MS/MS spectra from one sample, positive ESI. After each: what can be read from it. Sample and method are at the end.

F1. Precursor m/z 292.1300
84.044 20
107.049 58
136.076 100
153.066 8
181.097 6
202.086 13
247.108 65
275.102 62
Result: The ion is C14H18N3O4+. Class: Carboxylic acids and derivatives. Confidence 1.00. Eluted at 31 s.
Possible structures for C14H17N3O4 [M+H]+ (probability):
  0.12 NC(=O)CCC1NC(=O)C(Cc2ccc(O)cc2)NC1=O (in silico)
  0.88 something else

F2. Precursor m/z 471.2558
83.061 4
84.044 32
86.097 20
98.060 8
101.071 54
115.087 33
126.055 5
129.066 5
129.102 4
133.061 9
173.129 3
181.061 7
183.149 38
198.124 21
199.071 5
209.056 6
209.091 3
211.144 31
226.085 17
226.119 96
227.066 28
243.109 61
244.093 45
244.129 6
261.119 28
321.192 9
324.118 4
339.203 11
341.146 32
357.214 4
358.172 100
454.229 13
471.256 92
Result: Likely formula C20H34N6O7 ([M+H]+, ion C20H35N6O7+). Class: Polypeptides. Confidence 0.96. Eluted at 31 s.

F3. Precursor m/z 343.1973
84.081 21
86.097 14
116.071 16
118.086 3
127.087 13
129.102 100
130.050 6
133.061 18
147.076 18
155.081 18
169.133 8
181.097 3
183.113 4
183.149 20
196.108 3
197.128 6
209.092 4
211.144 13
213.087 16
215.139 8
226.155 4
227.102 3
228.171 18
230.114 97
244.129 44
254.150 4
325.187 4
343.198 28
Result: Likely formula C15H26N4O5 ([M+H]+, ion C15H27N4O5+). Confidence 1.00. Eluted at 31 s.

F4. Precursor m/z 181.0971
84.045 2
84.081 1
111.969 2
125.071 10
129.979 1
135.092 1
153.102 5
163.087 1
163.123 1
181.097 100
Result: The ion is C9H13N2O2+. Confidence 1.00. Eluted at 32 s.

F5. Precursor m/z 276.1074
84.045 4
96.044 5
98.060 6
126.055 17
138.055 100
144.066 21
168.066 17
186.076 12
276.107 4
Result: The ion is C11H18NO7+. Confidence 1.00. Eluted at 32 s.

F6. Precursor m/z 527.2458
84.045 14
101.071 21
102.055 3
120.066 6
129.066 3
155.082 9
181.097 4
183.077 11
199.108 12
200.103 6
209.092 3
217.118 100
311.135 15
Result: Likely formula C22H34N6O9 ([M+H]+, ion C22H35N6O9+). Confidence 0.99. Eluted at 32 s.
Possible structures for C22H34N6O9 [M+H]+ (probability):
  0.18 CC(NC(=O)C1CCC(=O)N1)C(=O)NC(CCC(N)=O)C(=O)N1CCCC1C(=O)NC(C(=O)O)C(C)O (in silico)
  0.82 something else

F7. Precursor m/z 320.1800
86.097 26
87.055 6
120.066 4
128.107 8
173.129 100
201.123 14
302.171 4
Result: Likely formula C13H25N3O6 ([M+H]+, ion C13H26N3O6+). Class: Polypeptides. Confidence 0.98. Eluted at 33 s.
Possible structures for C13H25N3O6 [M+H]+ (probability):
  0.43 Ser-Ile-Thr, CCC(C)C(NC(=O)C(N)CO)C(=O)NC(C(=O)O)C(C)O
  0.07 Ser-Leu-Thr, CC(C)CC(NC(=O)C(N)CO)C(=O)NC(C(=O)O)C(C)O
  0.50 something else

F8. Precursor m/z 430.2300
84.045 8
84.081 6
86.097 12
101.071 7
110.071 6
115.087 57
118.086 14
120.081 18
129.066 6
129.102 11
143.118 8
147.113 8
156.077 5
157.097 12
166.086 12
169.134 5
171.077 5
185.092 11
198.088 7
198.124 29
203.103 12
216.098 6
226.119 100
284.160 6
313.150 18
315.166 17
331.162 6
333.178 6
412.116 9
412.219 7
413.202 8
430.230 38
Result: Likely formula C18H31N5O7 ([M+H]+, ion C18H32N5O7+). Confidence 0.95. Eluted at 33 s.
Possible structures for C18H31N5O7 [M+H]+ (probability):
  0.18 CC(C)C(NC(=O)C(CO)NC(=O)C(CCC(N)=O)NC(=O)C1CCCN1)C(=O)O (in silico)
  0.82 something else

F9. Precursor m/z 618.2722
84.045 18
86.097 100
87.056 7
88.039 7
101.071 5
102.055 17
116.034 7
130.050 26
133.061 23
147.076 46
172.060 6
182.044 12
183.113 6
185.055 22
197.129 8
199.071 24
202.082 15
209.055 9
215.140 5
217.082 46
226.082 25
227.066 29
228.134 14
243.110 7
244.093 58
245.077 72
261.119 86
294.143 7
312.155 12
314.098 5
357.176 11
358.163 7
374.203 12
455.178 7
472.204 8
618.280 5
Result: Likely formula C24H39N7O12 ([M+H]+, ion C24H40N7O12+). Class: Polypeptides. Confidence 0.99. Eluted at 34 s.

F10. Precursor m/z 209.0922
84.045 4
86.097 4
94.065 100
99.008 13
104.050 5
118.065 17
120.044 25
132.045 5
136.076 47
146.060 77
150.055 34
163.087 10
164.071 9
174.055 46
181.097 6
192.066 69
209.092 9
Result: Kynurenine, C10H12N2O3, [M+H]+, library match (level 2). SMILES Nc1ccccc1C(=O)CC(N)C(=O)O. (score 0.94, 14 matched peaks). Eluted at 34 s.

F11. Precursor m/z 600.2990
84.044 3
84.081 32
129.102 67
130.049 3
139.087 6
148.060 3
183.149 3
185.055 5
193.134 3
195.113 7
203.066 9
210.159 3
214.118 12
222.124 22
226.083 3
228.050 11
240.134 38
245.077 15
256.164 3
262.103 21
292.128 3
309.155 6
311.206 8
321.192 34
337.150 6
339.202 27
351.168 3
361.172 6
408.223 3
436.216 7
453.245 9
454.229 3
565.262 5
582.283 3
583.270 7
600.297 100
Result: Likely formula C25H41N7O10 ([M+H]+, ion C25H42N7O10+). Confidence 0.99. Eluted at 36 s.
Possible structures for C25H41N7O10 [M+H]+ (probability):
  0.13 CC(C)C(NC(=O)C(CCCCN)NC(=O)C1CCC(=O)N1)C(=O)NC(CC(N)=O)C(=O)NC(CCC(=O)O)C(=O)O (in silico)
  0.87 something else

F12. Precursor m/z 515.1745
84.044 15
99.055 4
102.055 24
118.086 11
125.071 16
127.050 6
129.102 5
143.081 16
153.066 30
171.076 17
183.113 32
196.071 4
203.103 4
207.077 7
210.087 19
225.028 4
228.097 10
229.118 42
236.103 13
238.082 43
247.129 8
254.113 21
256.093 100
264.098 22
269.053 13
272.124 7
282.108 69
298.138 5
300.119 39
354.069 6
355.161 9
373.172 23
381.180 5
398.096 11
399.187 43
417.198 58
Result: Likely formula C17H31N4O12P ([M+H]+, ion C17H32N4O12P+). Confidence 0.98. Eluted at 37 s.

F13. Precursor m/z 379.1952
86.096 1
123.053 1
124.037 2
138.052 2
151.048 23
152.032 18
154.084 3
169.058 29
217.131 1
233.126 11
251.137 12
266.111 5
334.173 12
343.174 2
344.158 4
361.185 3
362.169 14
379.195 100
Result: Likely formula C16H28N4O5 ([M+Na]+, ion C16H28N4NaO5+). Confidence 1.00. Eluted at 39 s.

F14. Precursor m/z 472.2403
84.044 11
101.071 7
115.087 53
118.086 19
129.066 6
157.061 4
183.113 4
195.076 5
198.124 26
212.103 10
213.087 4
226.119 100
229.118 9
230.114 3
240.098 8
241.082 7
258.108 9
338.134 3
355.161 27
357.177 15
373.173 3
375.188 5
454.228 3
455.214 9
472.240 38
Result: Likely formula C20H33N5O8 ([M+H]+, ion C20H34N5O8+). Confidence 1.00. Eluted at 40 s.
Possible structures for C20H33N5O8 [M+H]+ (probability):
  0.17 CC(C)C(NC(=O)C(CCC(=O)O)NC(=O)C(CCC(N)=O)NC(=O)C1CCCN1)C(=O)O (in silico)
  0.83 something else

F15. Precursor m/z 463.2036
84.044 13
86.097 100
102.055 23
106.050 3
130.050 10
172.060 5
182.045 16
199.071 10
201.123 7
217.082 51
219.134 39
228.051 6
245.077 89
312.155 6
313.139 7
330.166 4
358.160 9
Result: Likely formula C18H30N4O10 ([M+H]+, ion C18H31N4O10+). Confidence 1.00. Eluted at 40 s.
Possible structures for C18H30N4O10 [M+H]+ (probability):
  0.06 CC(C)CC(NC(=O)C(CCC(=O)O)NC(=O)C(N)CC(=O)O)C(=O)NC(CO)C(=O)O (in silico)
  0.04 CCC(C)C(NC(=O)C(CCC(=O)O)NC(=O)C(N)CC(=O)O)C(=O)NC(CO)C(=O)O (in silico)
  0.90 something else

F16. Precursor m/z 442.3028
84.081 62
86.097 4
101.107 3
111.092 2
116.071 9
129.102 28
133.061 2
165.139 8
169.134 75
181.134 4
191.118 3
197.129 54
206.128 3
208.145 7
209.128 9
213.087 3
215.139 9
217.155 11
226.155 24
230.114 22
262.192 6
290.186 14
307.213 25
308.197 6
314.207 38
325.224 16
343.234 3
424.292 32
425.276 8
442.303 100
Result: Likely formula C21H39N5O5 ([M+H]+, ion C21H40N5O5+). Confidence 0.98. Eluted at 42 s.
Possible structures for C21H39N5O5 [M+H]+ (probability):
  0.16 CC(C)C(NC(=O)C(NC(=O)C1CCCN1C(=O)C(N)CCCCN)C(C)C)C(=O)O (in silico)
  0.84 something else

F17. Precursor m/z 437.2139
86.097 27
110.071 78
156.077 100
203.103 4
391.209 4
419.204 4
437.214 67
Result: The ion is C19H29N6O6+. Class: Polypeptides. Confidence 0.96. Eluted at 43 s.

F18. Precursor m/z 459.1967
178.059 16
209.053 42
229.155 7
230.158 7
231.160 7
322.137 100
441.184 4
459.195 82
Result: The ion is C19H28N6NaO6+. This ion alone may not settle the call. Confidence 0.94. Eluted at 43 s.

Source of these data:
The study covers: Pseudomonas, Bacillus
Instrument: Q Exactive
Run details: medium: LB; time: 96 hours; strain: 1606
Project: Pseud Bac timecourse
